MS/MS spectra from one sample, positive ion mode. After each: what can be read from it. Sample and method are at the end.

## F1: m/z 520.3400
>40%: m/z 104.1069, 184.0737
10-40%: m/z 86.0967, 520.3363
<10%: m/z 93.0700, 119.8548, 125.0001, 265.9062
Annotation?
lysophosphatidylcholine; LPC 18:2; C26H50NO7P; [M+H]+. RT = 7.2 min.
Annotated peaks: 520.3363 C26H51NO7P+ precursor; 184.0737 C5H15NO4P+; 125.0001 C2H6O4P+; 104.1069 C5H14NO+; 93.0700 C7H9+; 86.0967 C5H12N+

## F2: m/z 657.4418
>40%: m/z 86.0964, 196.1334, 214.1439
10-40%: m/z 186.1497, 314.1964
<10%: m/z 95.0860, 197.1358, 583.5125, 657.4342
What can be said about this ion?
[M+NH4]+ of Enniatin B (C33H57N3O9); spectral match. CC(C)C1OC(=O)C(C(C)C)N(C)C(=O)C(C(C)C)OC(=O)C(C(C)C)N(C)C(=O)C(C(C)C)OC(=O)C(C(C)C)N(C)C1=O. Belongs to Organic acids and derivatives / Peptidomimetics. RT = 7.3 min.
Annotated peaks: 314.1964 C16H28NO5+; 214.1439 C11H20NO3+; 196.1334 C11H18NO2+; 186.1497 C10H20NO2+; 86.0964 C5H12N+

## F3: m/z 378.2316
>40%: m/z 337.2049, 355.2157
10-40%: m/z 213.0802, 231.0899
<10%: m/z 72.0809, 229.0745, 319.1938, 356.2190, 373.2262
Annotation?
Unknown. RT = 7.3 min

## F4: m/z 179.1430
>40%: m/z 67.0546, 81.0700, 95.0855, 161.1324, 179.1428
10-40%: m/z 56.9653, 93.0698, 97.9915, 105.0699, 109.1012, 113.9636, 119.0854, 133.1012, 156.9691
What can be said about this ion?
The ion is C12H19O+. RT = 7.3 min.
Annotated peaks: 179.1428 C12H19O+ precursor; 161.1324 C12H17+ loss of H2O; 133.1012 C10H13+ loss of C2H6O; 119.0854 C9H11+ loss of C3H8O; 109.1012 C8H13+ loss of C4H6O; 105.0699 C8H9+ loss of C4H10O; 95.0855 C7H11+ loss of C5H8O; 93.0698 C7H9+ loss of C5H10O; 81.0700 C6H9+ loss of C6H10O; 67.0546 C5H7+

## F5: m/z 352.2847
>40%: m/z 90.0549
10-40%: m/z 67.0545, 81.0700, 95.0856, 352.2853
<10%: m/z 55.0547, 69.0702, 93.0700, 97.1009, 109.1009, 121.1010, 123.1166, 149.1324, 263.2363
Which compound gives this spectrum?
C21H37NO3, seen as [M+H]+: FA 18:2 amide of alanine. The chain is known only by its carbons and double bonds. (N-acyl amide). RT = 7.3 min.
Annotated peaks: 352.2853 C21H38NO3+ precursor; 263.2363 C18H31O+ loss of C3H7NO2; 149.1324 C11H17+; 123.1166 C9H15+; 121.1010 C9H13+; 109.1009 C8H13+; 97.1009 C7H13+; 95.0856 C7H11+; 93.0700 C7H9+; 90.0549 C3H8NO2+; 81.0700 C6H9+; 69.0702 C5H9+; 67.0545 C5H7+; 55.0547 C4H7+

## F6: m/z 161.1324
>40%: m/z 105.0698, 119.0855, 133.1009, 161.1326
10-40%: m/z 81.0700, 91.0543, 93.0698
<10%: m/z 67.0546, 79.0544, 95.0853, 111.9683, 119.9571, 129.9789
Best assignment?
The ion is C12H17+. RT = 7.3 min.
Annotated peaks: 161.1326 C12H17+ precursor; 133.1009 C10H13+ loss of C2H4; 119.0855 C9H11+ loss of C3H6; 105.0698 C8H9+ loss of C4H8; 95.0853 C7H11+ loss of C5H6; 93.0698 C7H9+ loss of C5H8; 91.0543 C7H7+ loss of C5H10; 81.0700 C6H9+ loss of C6H8; 79.0544 C6H7+ loss of C6H10; 67.0546 C5H7+ loss of C7H10

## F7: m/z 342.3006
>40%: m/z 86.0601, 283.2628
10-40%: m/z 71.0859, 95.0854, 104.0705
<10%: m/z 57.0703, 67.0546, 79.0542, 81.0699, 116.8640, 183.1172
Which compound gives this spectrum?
Level 3: C20H39NO3 | [M+H]+ | GABA-C16:0 or isomer | CCCCCCCCCCCCCCCC(=O)NCCCC(=O)O The isomer N-Stearoylglycine fits about as well. RT = 7.4 min.
Annotated peaks: 104.0705 C4H10NO2+; 95.0854 C7H11+; 86.0601 C4H8NO+; 81.0699 C6H9+; 71.0859 C5H11+; 67.0546 C5H7+; 57.0703 C4H9+

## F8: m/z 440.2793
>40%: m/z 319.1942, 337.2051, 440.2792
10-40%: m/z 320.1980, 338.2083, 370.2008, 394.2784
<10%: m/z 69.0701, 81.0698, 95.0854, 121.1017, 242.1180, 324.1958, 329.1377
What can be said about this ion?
The ion is C27H38NO4+. This ion alone may not settle the call. RT = 7.4 min.
Annotated peaks: 440.2792 C27H38NO4+ precursor; 370.2008 C22H28NO4+ loss of C5H10; 337.2051 C22H27NO2+•; 324.1958 C21H26NO2+; 319.1942 C22H25NO+•; 242.1180 C15H16NO2+; 121.1017 C9H13+; 95.0854 C7H11+; 81.0698 C6H9+; 69.0701 C5H9+

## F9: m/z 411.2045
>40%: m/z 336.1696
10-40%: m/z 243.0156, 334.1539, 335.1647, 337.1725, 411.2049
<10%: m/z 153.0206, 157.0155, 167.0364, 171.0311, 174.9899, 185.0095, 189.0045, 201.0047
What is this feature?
Unknown. RT = 7.4 min

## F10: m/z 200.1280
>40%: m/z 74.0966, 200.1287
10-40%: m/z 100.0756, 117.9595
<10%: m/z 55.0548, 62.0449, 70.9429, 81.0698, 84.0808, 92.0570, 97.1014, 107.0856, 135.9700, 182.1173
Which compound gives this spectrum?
The ion is C10H18NO3+. RT = 7.4 min.
Annotated peaks: 200.1287 C10H18NO3+ precursor; 182.1173 C10H16NO2+ loss of H2O; 107.0856 C8H11+ loss of C2H7NO3; 100.0756 C5H10NO+; 97.1014 C7H13+; 84.0808 C5H10N+; 81.0698 C6H9+; 74.0966 C4H12N+; 55.0548 C4H7+

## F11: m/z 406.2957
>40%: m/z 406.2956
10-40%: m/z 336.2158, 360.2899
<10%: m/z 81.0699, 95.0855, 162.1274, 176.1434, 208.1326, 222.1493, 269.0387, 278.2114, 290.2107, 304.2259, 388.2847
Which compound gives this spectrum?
The ion is C24H40NO4+. RT = 7.5 min.
Annotated peaks: 406.2956 C24H40NO4+ precursor; 388.2847 C24H38NO3+ loss of H2O; 360.2899 C23H38NO2+ loss of CH2O2; 336.2158 C19H30NO4+ loss of C5H10; 304.2259 C19H30NO2+; 290.2107 C18H28NO2+; 278.2114 C17H28NO2+; 222.1493 C13H20NO2+; 208.1326 C12H18NO2+; 176.1434 C12H18N+; 162.1274 C11H16N+; 95.0855 C7H11+; 81.0699 C6H9+

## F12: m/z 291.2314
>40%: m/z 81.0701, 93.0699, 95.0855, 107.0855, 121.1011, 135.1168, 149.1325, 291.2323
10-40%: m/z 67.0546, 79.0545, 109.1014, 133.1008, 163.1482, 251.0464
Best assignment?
The ion is C19H31O2+. Likely class: Fatty Acyls. RT = 7.5 min.
Annotated peaks: 291.2323 C19H31O2+ precursor; 163.1482 C12H19+; 149.1325 C11H17+; 135.1168 C10H15+; 133.1008 C10H13+; 121.1011 C9H13+; 109.1014 C8H13+; 107.0855 C8H11+; 95.0855 C7H11+; 93.0699 C7H9+; 81.0701 C6H9+; 79.0545 C6H7+; 67.0546 C5H7+

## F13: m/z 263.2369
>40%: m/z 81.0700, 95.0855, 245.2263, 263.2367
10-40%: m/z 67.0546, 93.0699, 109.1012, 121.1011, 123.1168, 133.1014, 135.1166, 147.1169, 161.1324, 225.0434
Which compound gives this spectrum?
The ion is C18H31O+. Likely class: Fatty Acyls. RT = 7.6 min.
Annotated peaks: 263.2367 C18H31O+ precursor; 245.2263 C18H29+ loss of H2O; 161.1324 C12H17+; 147.1169 C11H15+; 135.1166 C10H15+; 133.1014 C10H13+; 123.1168 C9H15+; 121.1011 C9H13+; 109.1012 C8H13+; 95.0855 C7H11+; 93.0699 C7H9+; 81.0700 C6H9+; 67.0546 C5H7+

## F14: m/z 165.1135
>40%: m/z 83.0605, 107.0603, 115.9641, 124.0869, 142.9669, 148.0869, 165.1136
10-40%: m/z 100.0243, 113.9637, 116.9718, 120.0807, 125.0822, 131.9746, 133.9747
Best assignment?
The ion is C8H13N4+. RT = 7.6 min.
Annotated peaks: 165.1136 C8H13N4+ precursor; 148.0869 C8H10N3+ loss of NH3; 125.0822 C5H9N4+ loss of C3H4; 124.0869 C6H10N3+ loss of C2H3N; 107.0603 C6H7N2+ loss of C2H6N2; 83.0605 C4H7N2+ loss of C4H6N2

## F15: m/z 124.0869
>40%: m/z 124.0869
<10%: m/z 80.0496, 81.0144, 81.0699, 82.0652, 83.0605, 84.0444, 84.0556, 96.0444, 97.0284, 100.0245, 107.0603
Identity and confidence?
The ion is C6H10N3+. Likely class: Diazines. RT = 7.7 min.
Annotated peaks: 124.0869 C6H10N3+ precursor; 107.0603 C6H7N2+ loss of NH3; 84.0556 C3H6N3+ loss of C3H4; 83.0605 C4H7N2+ loss of C2H3N; 82.0652 C5H8N+ loss of CH2N2; 80.0496 C5H6N+ loss of CH4N2

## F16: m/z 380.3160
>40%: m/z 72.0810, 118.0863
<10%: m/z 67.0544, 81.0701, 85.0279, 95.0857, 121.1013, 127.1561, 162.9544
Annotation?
C23H42NO3+; most likely C23H41NO3 as [M+H]+. No structure assigned. Likely class: Carboxylic acids and derivatives. RT = 7.7 min.
Annotated peaks: 121.1013 C9H13+; 118.0863 C5H12NO2+; 95.0857 C7H11+; 85.0279 C4H5O2+; 81.0701 C6H9+; 72.0810 C4H10N+; 67.0544 C5H7+

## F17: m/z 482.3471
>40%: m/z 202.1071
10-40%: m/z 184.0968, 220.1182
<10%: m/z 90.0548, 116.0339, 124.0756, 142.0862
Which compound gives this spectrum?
The ion is C27H48NO6+. RT = 7.7 min.
Annotated peaks: 220.1182 C9H18NO5+; 202.1071 C9H16NO4+; 184.0968 C9H14NO3+; 142.0862 C7H12NO2+; 124.0756 C7H10NO+; 116.0339 C4H6NO3+; 90.0548 C3H8NO2+

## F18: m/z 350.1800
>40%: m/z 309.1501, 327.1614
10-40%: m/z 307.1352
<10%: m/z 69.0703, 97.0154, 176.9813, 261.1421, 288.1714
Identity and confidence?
Unknown. RT = 7.7 min

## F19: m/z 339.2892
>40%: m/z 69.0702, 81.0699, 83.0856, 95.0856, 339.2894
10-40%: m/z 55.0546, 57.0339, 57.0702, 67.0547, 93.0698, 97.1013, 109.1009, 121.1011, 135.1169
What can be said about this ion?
C21H39O3+; most likely C21H40O4 as [M+H-H2O]+. No structure assigned. Likely class: Glycerolipids. RT = 7.8 min.
Annotated peaks: 339.2894 C21H39O3+ precursor; 135.1169 C10H15+; 121.1011 C9H13+; 109.1009 C8H13+; 97.1013 C7H13+; 95.0856 C7H11+; 93.0698 C7H9+; 83.0856 C6H11+; 81.0699 C6H9+; 69.0702 C5H9+; 67.0547 C5H7+; 57.0702 C4H9+; 57.0339 C3H5O+; 55.0546 C4H7+

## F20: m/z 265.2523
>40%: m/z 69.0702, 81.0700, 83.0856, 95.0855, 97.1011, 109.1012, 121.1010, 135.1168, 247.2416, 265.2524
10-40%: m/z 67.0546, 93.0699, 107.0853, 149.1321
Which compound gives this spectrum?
The ion is C18H33O+. Likely class: Fatty Acyls. RT = 7.8 min.
Annotated peaks: 265.2524 C18H33O+ precursor; 247.2416 C18H31+ loss of H2O; 149.1321 C11H17+; 135.1168 C10H15+; 121.1010 C9H13+; 109.1012 C8H13+; 107.0853 C8H11+; 97.1011 C7H13+; 95.0855 C7H11+; 93.0699 C7H9+; 83.0856 C6H11+; 81.0700 C6H9+; 69.0702 C5H9+; 67.0546 C5H7+

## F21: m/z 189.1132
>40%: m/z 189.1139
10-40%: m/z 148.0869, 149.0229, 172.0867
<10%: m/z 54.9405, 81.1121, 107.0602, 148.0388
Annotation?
The ion is C10H13N4+. RT = 7.8 min.
Annotated peaks: 189.1139 C10H13N4+ precursor; 172.0867 C10H10N3+ loss of NH3; 148.0869 C8H10N3+ loss of C2H3N; 107.0602 C6H7N2+ loss of C4H6N2

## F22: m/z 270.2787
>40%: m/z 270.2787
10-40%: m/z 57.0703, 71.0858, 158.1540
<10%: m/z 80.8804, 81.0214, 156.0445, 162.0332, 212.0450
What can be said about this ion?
C17H36NO+; most likely C17H35NO as [M+H]+. No structure assigned. RT = 7.9 min.
Candidates for C17H35NO [M+H]+, with the chance of each: N,N-bis(2-ethylhexyl)formamide, CCCCC(CC)CN(C=O)CC(CC)CCCC 0.28; N,N-dioctylformamide, CCCCCCCCN(C=O)CCCCCCCC 0.06; N-octylnonanamide, CCCCCCCCNC(=O)CCCCCCCC 0.04; something else 0.62
Annotated peaks: 270.2787 C17H36NO+ precursor; 158.1540 C9H20NO+; 71.0858 C5H11+; 57.0703 C4H9+

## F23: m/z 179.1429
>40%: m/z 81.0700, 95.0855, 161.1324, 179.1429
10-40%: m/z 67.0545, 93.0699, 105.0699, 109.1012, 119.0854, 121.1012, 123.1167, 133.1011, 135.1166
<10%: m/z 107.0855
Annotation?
The ion is C12H19O+. RT = 7.9 min.
Annotated peaks: 179.1429 C12H19O+ precursor; 161.1324 C12H17+ loss of H2O; 135.1166 C10H15+ loss of C2H4O; 133.1011 C10H13+ loss of C2H6O; 123.1167 C9H15+ loss of C3H4O; 121.1012 C9H13+ loss of C3H6O; 119.0854 C9H11+ loss of C3H8O; 109.1012 C8H13+ loss of C4H6O; 107.0855 C8H11+ loss of C4H8O; 105.0699 C8H9+ loss of C4H10O; 95.0855 C7H11+ loss of C5H8O; 93.0699 C7H9+ loss of C5H10O; 81.0700 C6H9+ loss of C6H10O; 67.0545 C5H7+

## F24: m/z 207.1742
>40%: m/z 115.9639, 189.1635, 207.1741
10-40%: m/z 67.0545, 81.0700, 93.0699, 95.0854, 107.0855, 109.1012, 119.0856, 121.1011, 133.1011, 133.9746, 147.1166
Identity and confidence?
The ion is C14H23O+. RT = 7.9 min.
Annotated peaks: 207.1741 C14H23O+ precursor; 189.1635 C14H21+ loss of H2O; 147.1166 C11H15+ loss of C3H8O; 133.1011 C10H13+ loss of C4H10O; 121.1011 C9H13+ loss of C5H10O; 119.0856 C9H11+ loss of C5H12O; 109.1012 C8H13+ loss of C6H10O; 107.0855 C8H11+; 95.0854 C7H11+; 93.0699 C7H9+; 81.0700 C6H9+; 67.0545 C5H7+

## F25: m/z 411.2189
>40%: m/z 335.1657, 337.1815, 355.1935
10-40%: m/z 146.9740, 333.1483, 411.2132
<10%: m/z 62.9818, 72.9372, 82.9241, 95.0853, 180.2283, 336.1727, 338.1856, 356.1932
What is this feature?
Unassigned. RT = 7.9 min

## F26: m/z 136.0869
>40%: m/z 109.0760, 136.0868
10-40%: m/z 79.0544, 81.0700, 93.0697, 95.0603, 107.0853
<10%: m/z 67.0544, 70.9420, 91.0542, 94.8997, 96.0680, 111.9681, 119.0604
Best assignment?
The ion is C7H10N3+. RT = 8.0 min.
Annotated peaks: 136.0868 C7H10N3+ precursor; 119.0604 C7H7N2+ loss of NH3; 109.0760 C6H9N2+ loss of HCN; 95.0603 C5H7N2+ loss of C2H3N; 81.0700 C6H9+ loss of CHN3; 79.0544 C6H7+ loss of CH3N3; 67.0544 C5H7+ loss of C2H3N3

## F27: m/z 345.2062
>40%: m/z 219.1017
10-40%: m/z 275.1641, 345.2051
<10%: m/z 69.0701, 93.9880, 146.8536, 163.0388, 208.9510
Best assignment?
The ion is C21H29O4+. RT = 8.0 min.
Annotated peaks: 345.2051 C21H29O4+ precursor; 275.1641 C17H23O3+ loss of C4H6O; 219.1017 C13H15O3+; 163.0388 C9H7O3+; 69.0701 C5H9+

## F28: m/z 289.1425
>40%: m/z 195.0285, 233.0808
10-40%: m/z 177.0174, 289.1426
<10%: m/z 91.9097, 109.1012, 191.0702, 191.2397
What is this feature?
The ion is C17H21O4+. RT = 8.1 min.
Candidates for C17H20O4 [M+H]+, with the chance of each: CC(C)=CCc1cc(C(=O)O)cc(C(=O)C=C(C)C)c1O 0.41; CC(C)=CCc1cc(C(=O)O)cc2c1OC(C)(C)CC2=O 0.15; something else 0.44
Annotated peaks: 289.1426 C17H21O4+ precursor; 233.0808 C13H13O4+ loss of C4H8; 191.0702 C11H11O3+ loss of C6H10O; 177.0174 C9H5O4+; 109.1012 C8H13+

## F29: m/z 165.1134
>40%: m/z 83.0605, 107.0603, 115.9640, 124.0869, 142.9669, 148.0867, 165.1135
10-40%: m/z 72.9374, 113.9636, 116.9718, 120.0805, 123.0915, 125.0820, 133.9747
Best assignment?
The ion is C8H13N4+. RT = 8.1 min.
Annotated peaks: 165.1135 C8H13N4+ precursor; 148.0867 C8H10N3+ loss of NH3; 125.0820 C5H9N4+ loss of C3H4; 124.0869 C6H10N3+ loss of C2H3N; 123.0915 C7H11N2+ loss of CH2N2; 107.0603 C6H7N2+ loss of C2H6N2; 83.0605 C4H7N2+ loss of C4H6N2

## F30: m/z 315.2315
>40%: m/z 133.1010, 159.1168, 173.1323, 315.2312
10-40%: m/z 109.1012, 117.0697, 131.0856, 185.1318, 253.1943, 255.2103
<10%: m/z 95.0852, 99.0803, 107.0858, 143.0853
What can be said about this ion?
C21H31O2+; most likely C21H30O2 as [M+H]+. No structure assigned. RT = 8.1 min.
Candidates for C21H30O2 [M+H]+, with the chance of each: Methyl dehydroabietate, COC(=O)C1(C)CCCC2(C)c3ccc(C(C)C)cc3CCC12 0.45; something else 0.55
Annotated peaks: 315.2312 C21H31O2+ precursor; 255.2103 C19H27+ loss of C2H4O2; 253.1943 C19H25+ loss of C2H6O2; 185.1318 C14H17+; 173.1323 C13H17+; 159.1168 C12H15+; 143.0853 C11H11+; 133.1010 C10H13+; 131.0856 C10H11+; 117.0697 C9H9+; 109.1012 C8H13+; 107.0858 C8H11+; 99.0803 C6H11O+; 95.0852 C7H11+

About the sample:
Source given for the study: C57BL/6N
MS platform: Q Exactive
Study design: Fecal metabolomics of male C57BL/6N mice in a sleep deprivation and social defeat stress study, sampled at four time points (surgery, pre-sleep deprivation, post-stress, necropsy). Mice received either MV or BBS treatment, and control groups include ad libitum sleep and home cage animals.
Extract: methanol-water (1:1)
Time: post stress
Method: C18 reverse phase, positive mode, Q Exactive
Latitude and longitude as deposited: 42.06 N, 87.67 W
Material: control food
Dataset: ONR Primary - Stool
Tags: sleep, GNPS, ONR, Stool, Metabolomics
MassIVE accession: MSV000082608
